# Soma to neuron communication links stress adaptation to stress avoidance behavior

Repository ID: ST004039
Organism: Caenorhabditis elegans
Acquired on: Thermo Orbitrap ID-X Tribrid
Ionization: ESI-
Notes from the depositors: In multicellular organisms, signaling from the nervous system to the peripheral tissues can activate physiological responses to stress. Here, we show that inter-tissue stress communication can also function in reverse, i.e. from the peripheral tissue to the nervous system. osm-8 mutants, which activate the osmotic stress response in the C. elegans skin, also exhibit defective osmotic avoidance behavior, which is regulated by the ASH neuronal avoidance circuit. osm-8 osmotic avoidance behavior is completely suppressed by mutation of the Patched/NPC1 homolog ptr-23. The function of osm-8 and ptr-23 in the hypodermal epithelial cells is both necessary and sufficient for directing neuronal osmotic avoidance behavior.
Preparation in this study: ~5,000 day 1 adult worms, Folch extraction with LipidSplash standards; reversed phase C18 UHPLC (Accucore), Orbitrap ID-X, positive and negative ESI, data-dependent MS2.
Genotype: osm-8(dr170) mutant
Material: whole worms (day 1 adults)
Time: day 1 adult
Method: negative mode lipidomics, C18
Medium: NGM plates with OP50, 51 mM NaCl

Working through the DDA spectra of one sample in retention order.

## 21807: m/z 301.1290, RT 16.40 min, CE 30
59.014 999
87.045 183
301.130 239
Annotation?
Composition C14H21O7-; not identified further. Estimated probability 0.96.
Assigned peaks: 301.130 C14H21O7- precursor; 87.045 C4H7O2-; 59.014 C2H3O2-

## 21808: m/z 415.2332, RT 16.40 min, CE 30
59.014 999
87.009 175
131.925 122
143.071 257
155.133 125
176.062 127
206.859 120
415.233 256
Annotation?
Composition C21H35O8-; not identified further. Estimated probability 0.98.
Assigned peaks: 415.233 C21H35O8- precursor; 143.071 C7H11O3-; 87.009 C3H3O3-; 59.014 C2H3O2-

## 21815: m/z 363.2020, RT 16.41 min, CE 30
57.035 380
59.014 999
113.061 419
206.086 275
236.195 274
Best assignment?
Composition C17H31O8-; not identified further. Estimated probability 0.94.
Assigned peaks: 113.061 C6H9O2-; 59.014 C2H3O2-; 57.035 C3H5O-

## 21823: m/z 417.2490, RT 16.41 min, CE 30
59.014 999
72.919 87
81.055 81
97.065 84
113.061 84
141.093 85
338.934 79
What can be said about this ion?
Composition C21H37O8-; not identified further. Estimated probability 0.97.
Assigned peaks: 113.061 C6H9O2-; 97.065 C6H9O-; 59.014 C2H3O2-

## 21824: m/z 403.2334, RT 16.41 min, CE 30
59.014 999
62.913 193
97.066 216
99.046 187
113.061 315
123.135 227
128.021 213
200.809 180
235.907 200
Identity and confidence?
Composition C20H35O8-; not identified further. Estimated probability 0.98.
Assigned peaks: 113.061 C6H9O2-; 99.046 C5H7O2-; 97.066 C6H9O-; 59.014 C2H3O2-

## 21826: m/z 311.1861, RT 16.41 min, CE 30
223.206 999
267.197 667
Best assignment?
C17H27O5-; most likely C17H28O5 as [M-H]-. No structure assigned. Estimated probability 0.91.
Possible structures for C17H28O5 [M-H]- (probability): COC(C)(C)CCCC(C)CC=C(C(=O)O)C(C)=CC(=O)O: 0.13; 11-(2-hydroxy-3,4-dimethyl-5-oxofuran-2-yl)undecanoic acid, CC1=C(C)C(O)(CCCCCCCCCCC(=O)O)OC1=O: 0.05; other: 0.82
Assigned peaks: 267.197 C16H27O3- (CO2 lost); 223.206 C15H27O- (C2O4 lost)

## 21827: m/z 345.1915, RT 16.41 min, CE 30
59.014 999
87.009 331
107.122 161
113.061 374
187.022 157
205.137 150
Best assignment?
Composition C17H29O7-; not identified further. Estimated probability 0.97.
Assigned peaks: 113.061 C6H9O2-; 87.009 C3H3O3-; 59.014 C2H3O2-

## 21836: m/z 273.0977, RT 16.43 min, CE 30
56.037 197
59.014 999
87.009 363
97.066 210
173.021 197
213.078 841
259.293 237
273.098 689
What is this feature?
Composition C12H17O7-; not identified further. Estimated probability 0.99.
Assigned peaks: 273.098 C12H17O7- precursor; 213.078 C10H13O5- (C2H4O2 lost); 97.066 C6H9O- (C6H8O6 lost); 87.009 C3H3O3- (C9H14O4 lost); 59.014 C2H3O2-
